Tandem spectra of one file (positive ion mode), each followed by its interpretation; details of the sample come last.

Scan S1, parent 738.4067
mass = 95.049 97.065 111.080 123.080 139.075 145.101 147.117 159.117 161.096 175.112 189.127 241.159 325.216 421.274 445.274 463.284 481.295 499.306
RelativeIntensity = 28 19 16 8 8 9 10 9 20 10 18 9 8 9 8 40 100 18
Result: Putatively Cucurbitacin B 2-O-beta-D-glucoside (C38H56O13, [M+NH4]+): CC(=O)OC(C)(C)C=CC(=O)C(C)(O)C1C(O)CC2(C)C3CC=C4C(CC(OC5OC(CO)C(O)C(O)C5O)C(=O)C4(C)C)C3(C)C(=O)CC12C Isomers are not excluded. Retention time: 3.7 min.
Peaks:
- m/z 95.049 C6H7O+
- m/z 97.065 C6H9O+
- m/z 111.080 C7H11O+
- m/z 123.080 C8H11O+
- m/z 139.075 C8H11O2+
- m/z 145.101 C11H13+
- m/z 147.117 C11H15+
- m/z 159.117 C12H15+
- m/z 161.096 C11H13O+
- m/z 175.112 C12H15O+
- m/z 189.127 C13H17O+
- m/z 241.159 C17H21O+
- m/z 325.216 C22H29O2+
- m/z 421.274 C28H37O3+
- m/z 481.295 C30H41O5+

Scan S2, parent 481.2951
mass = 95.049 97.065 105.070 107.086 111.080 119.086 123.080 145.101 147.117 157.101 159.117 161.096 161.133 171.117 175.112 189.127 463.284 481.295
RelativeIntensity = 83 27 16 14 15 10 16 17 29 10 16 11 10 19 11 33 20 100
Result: The ion is C30H41O5+. Class: Steroids and steroid derivatives. Confidence 1.00. Retention time: 3.7 min.
Peaks:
- m/z 95.049 C6H7O+
- m/z 97.065 C6H9O+
- m/z 105.070 C8H9+
- m/z 107.086 C8H11+
- m/z 111.080 C7H11O+
- m/z 119.086 C9H11+
- m/z 123.080 C8H11O+
- m/z 145.101 C11H13+
- m/z 147.117 C11H15+
- m/z 157.101 C12H13+
- m/z 159.117 C12H15+
- m/z 161.096 C11H13O+
- m/z 161.133 C12H17+
- m/z 171.117 C13H15+
- m/z 175.112 C12H15O+
- m/z 189.127 C13H17O+
- m/z 463.284 C30H39O4+ (loss of H2O)
- m/z 481.295 precursor

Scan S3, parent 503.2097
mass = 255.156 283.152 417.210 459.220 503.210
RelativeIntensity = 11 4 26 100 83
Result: Ion C21H36NaO12+, likely [M+Na]+ of C21H36O12; structure open. Confidence 0.96. Retention time: 3.7 min.
Peaks:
- m/z 255.156 C12H24NaO4+
- m/z 417.210 C18H34NaO9+ (loss of C3H2O3)
- m/z 459.220 C20H36NaO10+ (loss of CO2)
- m/z 503.210 precursor

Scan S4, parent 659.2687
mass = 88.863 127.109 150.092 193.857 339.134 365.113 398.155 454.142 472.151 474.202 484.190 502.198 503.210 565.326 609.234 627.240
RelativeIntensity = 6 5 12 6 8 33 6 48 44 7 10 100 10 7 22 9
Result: Unassigned. Retention time: 3.9 min.

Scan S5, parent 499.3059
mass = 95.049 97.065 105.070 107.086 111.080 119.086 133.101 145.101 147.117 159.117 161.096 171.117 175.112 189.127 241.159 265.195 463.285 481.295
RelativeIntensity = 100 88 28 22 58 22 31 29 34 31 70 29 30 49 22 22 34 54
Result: The ion is C30H43O6+. Class: Steroids and steroid derivatives. Confidence 1.00. Retention time: 3.7 min.
Peaks:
- m/z 95.049 C6H7O+
- m/z 97.065 C6H9O+
- m/z 105.070 C8H9+
- m/z 107.086 C8H11+
- m/z 111.080 C7H11O+
- m/z 119.086 C9H11+
- m/z 133.101 C10H13+
- m/z 145.101 C11H13+
- m/z 147.117 C11H15+
- m/z 159.117 C12H15+
- m/z 161.096 C11H13O+
- m/z 171.117 C13H15+
- m/z 175.112 C12H15O+
- m/z 189.127 C13H17O+
- m/z 241.159 C17H21O+
- m/z 265.195 C20H25+
- m/z 463.285 C30H39O4+ (loss of 2 H2O)
- m/z 481.295 C30H41O5+ (loss of H2O)

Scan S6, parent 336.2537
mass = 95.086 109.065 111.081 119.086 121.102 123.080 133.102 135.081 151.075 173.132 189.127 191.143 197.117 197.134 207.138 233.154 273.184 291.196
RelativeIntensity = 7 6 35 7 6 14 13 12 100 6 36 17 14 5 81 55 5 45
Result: The ion is C20H34NO3+. Confidence 0.99. Retention time: 4.1 min.
Peaks:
- m/z 95.086 C7H11+
- m/z 109.065 C7H9O+
- m/z 111.081 C7H11O+
- m/z 119.086 C9H11+
- m/z 121.102 C9H13+
- m/z 123.080 C8H11O+
- m/z 133.102 C10H13+
- m/z 135.081 C9H11O+
- m/z 151.075 C9H11O2+
- m/z 173.132 C13H17+
- m/z 189.127 C13H17O+
- m/z 191.143 C13H19O+
- m/z 197.117 C11H17O3+
- m/z 207.138 C13H19O2+
- m/z 233.154 C15H21O2+
- m/z 291.196 C18H27O3+ (loss of C2H7N)

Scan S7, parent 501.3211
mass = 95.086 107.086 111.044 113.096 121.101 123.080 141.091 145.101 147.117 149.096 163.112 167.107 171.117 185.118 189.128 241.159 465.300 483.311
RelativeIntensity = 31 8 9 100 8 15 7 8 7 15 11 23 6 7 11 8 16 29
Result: Level 3: related to the [M+H-H2O]+ ion of Cucurbitacin IIb, CC(C)(O)CCC(=O)C(C)(O)C1C(O)CC2(C)C3CC=C4C(CC(O)C(O)C4(C)C)C3(C)C(=O)CC12C, with -H2 (-2.0157 Da). That gives C30H45O6+. The link is tentative. Retention time: 3.8 min.
Peaks:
- m/z 95.086 C7H11+
- m/z 107.086 C8H11+
- m/z 111.044 C6H7O2+
- m/z 113.096 C7H13O+
- m/z 121.101 C9H13+
- m/z 123.080 C8H11O+
- m/z 141.091 C8H13O2+
- m/z 149.096 C10H13O+
- m/z 163.112 C11H15O+
- m/z 167.107 C10H15O2+
- m/z 171.117 C13H15+
- m/z 185.118 C10H17O3+
- m/z 189.128 C13H17O+
- m/z 241.159 C17H21O+
- m/z 465.300 C30H41O4+ (loss of 2 H2O)
- m/z 483.311 C30H43O5+ (loss of H2O)

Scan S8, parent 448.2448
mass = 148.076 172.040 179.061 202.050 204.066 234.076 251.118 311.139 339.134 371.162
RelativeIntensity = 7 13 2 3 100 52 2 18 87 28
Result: Unknown. Retention time: 4.1 min.

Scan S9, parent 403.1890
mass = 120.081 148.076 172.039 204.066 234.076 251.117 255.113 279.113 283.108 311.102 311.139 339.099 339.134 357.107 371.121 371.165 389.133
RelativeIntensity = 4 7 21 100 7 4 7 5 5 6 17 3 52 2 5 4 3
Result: Unknown. Retention time: 4.1 min.

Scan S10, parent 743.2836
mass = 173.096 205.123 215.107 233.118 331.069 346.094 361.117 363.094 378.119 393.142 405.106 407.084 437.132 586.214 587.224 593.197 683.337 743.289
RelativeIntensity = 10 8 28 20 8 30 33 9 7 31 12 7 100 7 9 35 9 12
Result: No annotation. Retention time: 3.9 min.

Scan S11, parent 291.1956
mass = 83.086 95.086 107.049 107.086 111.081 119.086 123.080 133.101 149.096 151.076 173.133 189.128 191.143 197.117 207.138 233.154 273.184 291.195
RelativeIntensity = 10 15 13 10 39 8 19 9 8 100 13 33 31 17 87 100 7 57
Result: The ion is C18H27O3+. Confidence 0.99. Retention time: 4.1 min.
Peaks:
- m/z 83.086 C6H11+
- m/z 95.086 C7H11+
- m/z 107.049 C7H7O+
- m/z 107.086 C8H11+
- m/z 111.081 C7H11O+
- m/z 119.086 C9H11+
- m/z 123.080 C8H11O+
- m/z 133.101 C10H13+
- m/z 149.096 C10H13O+
- m/z 151.076 C9H11O2+
- m/z 173.133 C13H17+
- m/z 189.128 C13H17O+
- m/z 191.143 C13H19O+
- m/z 197.117 C11H17O3+ (loss of C7H10)
- m/z 207.138 C13H19O2+ (loss of C5H8O)
- m/z 233.154 C15H21O2+ (loss of C3H6O)
- m/z 291.195 precursor

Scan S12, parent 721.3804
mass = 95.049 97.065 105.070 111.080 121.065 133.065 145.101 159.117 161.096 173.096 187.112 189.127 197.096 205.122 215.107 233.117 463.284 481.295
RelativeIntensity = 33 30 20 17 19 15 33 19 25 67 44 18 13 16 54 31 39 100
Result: C38H56O13, [M+H]+: Cucurbitacin B 2-O-beta-D-glucoside or an isomer (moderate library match). CC(=O)OC(C)(C)C=CC(=O)C(C)(O)C1C(O)CC2(C)C3CC=C4C(CC(OC5OC(CO)C(O)C(O)C5O)C(=O)C4(C)C)C3(C)C(=O)CC12C. (Steroids and steroid derivatives). Retention time: 3.7 min.
Peaks:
- m/z 95.049 C6H7O+
- m/z 97.065 C6H9O+
- m/z 105.070 C8H9+
- m/z 111.080 C7H11O+
- m/z 145.101 C11H13+
- m/z 159.117 C12H15+
- m/z 161.096 C11H13O+
- m/z 173.096 C12H13O+
- m/z 187.112 C13H15O+
- m/z 189.127 C13H17O+
- m/z 463.284 C30H39O4+
- m/z 481.295 C30H41O5+

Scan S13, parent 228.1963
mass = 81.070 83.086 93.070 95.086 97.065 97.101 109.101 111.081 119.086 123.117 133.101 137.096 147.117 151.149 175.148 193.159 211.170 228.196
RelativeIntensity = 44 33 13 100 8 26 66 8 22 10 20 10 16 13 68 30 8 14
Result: The ion is C13H26NO2+. Class: Fatty Acyls. Confidence 1.00. Retention time: 4.0 min.
Peaks:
- m/z 81.070 C6H9+
- m/z 83.086 C6H11+
- m/z 93.070 C7H9+
- m/z 95.086 C7H11+
- m/z 97.065 C6H9O+
- m/z 97.101 C7H13+
- m/z 109.101 C8H13+
- m/z 111.081 C7H11O+
- m/z 119.086 C9H11+
- m/z 123.117 C9H15+
- m/z 133.101 C10H13+ (loss of C3H13NO2)
- m/z 147.117 C11H15+ (loss of C2H11NO2)
- m/z 151.149 C11H19+ (loss of C2H7NO2)
- m/z 175.148 C13H19+ (loss of 2 H2O + NH3)
- m/z 193.159 C13H21O+ (loss of H2O + NH3)
- m/z 211.170 C13H23O2+ (loss of NH3)
- m/z 228.196 precursor

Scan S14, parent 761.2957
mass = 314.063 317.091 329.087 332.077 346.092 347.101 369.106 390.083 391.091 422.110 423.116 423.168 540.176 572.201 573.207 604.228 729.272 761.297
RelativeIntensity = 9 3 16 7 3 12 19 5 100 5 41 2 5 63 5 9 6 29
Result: No annotation. Retention time: 3.7 min.

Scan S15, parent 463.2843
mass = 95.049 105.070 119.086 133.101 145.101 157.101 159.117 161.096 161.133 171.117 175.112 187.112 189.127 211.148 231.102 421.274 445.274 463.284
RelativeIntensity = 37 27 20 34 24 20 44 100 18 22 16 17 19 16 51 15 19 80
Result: The ion is C30H39O4+. Confidence 0.90. Retention time: 3.7 min.
Peaks:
- m/z 95.049 C6H7O+
- m/z 105.070 C8H9+
- m/z 119.086 C9H11+
- m/z 133.101 C10H13+
- m/z 145.101 C11H13+
- m/z 157.101 C12H13+
- m/z 159.117 C12H15+
- m/z 161.096 C11H13O+
- m/z 161.133 C12H17+
- m/z 171.117 C13H15+
- m/z 175.112 C12H15O+
- m/z 187.112 C13H15O+
- m/z 189.127 C13H17O+
- m/z 211.148 C16H19+
- m/z 231.102 C14H15O3+
- m/z 421.274 C28H37O3+ (loss of C2H2O)
- m/z 445.274 C30H37O3+ (loss of H2O)
- m/z 463.284 precursor

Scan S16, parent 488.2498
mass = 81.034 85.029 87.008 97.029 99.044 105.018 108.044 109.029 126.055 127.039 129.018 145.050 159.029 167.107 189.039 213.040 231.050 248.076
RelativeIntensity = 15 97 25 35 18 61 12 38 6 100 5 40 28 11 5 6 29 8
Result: Ion C23H38NO10+, likely [M+NH4]+ of C23H34O10; structure open. Confidence 0.90. Retention time: 3.9 min.
Peaks:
- m/z 81.034 C5H5O+
- m/z 85.029 C4H5O2+
- m/z 87.008 C3H3O3+
- m/z 97.029 C5H5O2+
- m/z 99.044 C5H7O2+
- m/z 105.018 C3H5O4+
- m/z 109.029 C6H5O2+
- m/z 127.039 C6H7O3+
- m/z 129.018 C5H5O4+
- m/z 145.050 C6H9O4+
- m/z 159.029 C6H7O5+
- m/z 167.107 C10H15O2+
- m/z 189.039 C7H9O6+
- m/z 213.040 C9H9O6+
- m/z 231.050 C9H11O7+
- m/z 248.076 C9H14NO7+
Chance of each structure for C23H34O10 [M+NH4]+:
- CC(C)(C)c1cc(OC2OC(COC(=O)CC(=O)O)C(O)C(O)C2O)cc(C(C)(C)C)c1O (in silico), p=0.10
- other, p=0.90

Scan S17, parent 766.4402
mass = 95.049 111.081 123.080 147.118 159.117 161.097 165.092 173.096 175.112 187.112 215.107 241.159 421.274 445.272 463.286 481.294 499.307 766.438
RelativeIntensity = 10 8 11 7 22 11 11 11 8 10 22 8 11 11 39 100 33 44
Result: Ion C40H64NO13+, likely [M+NH4]+ of C40H60O13; structure open. Class: Steroids and steroid derivatives. Confidence 0.92. Retention time: 3.7 min.
Peaks:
- m/z 95.049 C6H7O+
- m/z 111.081 C7H11O+
- m/z 123.080 C8H11O+
- m/z 147.118 C11H15+
- m/z 159.117 C12H15+
- m/z 161.097 C11H13O+
- m/z 165.092 C10H13O2+
- m/z 173.096 C12H13O+
- m/z 175.112 C12H15O+
- m/z 187.112 C13H15O+
- m/z 215.107 C14H15O2+
- m/z 241.159 C17H21O+
- m/z 421.274 C28H37O3+
- m/z 481.294 C30H41O5+
- m/z 499.307 C30H43O6+
- m/z 766.438 precursor

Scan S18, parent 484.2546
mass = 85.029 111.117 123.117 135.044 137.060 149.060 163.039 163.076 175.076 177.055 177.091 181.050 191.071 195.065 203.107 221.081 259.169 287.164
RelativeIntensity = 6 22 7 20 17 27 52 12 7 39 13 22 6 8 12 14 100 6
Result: Ion C24H38NO9+, likely [M+NH4]+ of C24H34O9; structure open. Confidence 0.98. Retention time: 3.8 min.
Peaks:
- m/z 85.029 C4H5O2+
- m/z 111.117 C8H15+
- m/z 123.117 C9H15+
- m/z 135.044 C8H7O2+
- m/z 137.060 C8H9O2+
- m/z 149.060 C9H9O2+
- m/z 163.039 C9H7O3+
- m/z 163.076 C10H11O2+
- m/z 175.076 C11H11O2+
- m/z 177.055 C10H9O3+
- m/z 177.091 C11H13O2+
- m/z 181.050 C9H9O4+
- m/z 191.071 C11H11O3+
- m/z 195.065 C10H11O4+
- m/z 203.107 C13H15O2+
- m/z 221.081 C12H13O4+
- m/z 259.169 C17H23O2+
- m/z 287.164 C18H23O3+

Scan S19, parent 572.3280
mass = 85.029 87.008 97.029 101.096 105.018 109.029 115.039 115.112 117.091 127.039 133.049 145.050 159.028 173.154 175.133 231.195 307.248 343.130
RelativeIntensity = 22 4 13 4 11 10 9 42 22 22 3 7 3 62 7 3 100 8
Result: Ion C25H50NO13+, likely [M+NH4]+ of C25H46O13; structure open. Confidence 0.95. Retention time: 3.8 min.
Peaks:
- m/z 85.029 C4H5O2+
- m/z 97.029 C5H5O2+
- m/z 105.018 C3H5O4+
- m/z 109.029 C6H5O2+
- m/z 115.039 C5H7O3+
- m/z 115.112 C7H15O+
- m/z 117.091 C6H13O2+
- m/z 127.039 C6H7O3+
- m/z 145.050 C6H9O4+
- m/z 173.154 C10H21O2+
- m/z 175.133 C9H19O3+
- m/z 307.248 C16H35O5+

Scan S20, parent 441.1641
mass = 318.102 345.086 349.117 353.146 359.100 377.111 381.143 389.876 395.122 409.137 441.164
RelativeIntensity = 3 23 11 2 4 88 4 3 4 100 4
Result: No annotation. Retention time: 4.1 min.

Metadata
Sample origin: Cucumis melo
Mass spectrometer: Q Exactive
Treatment: Pseudomonas 3610
Material: leaf 5
Study: bacterized plants
Tags: Bacterized plants
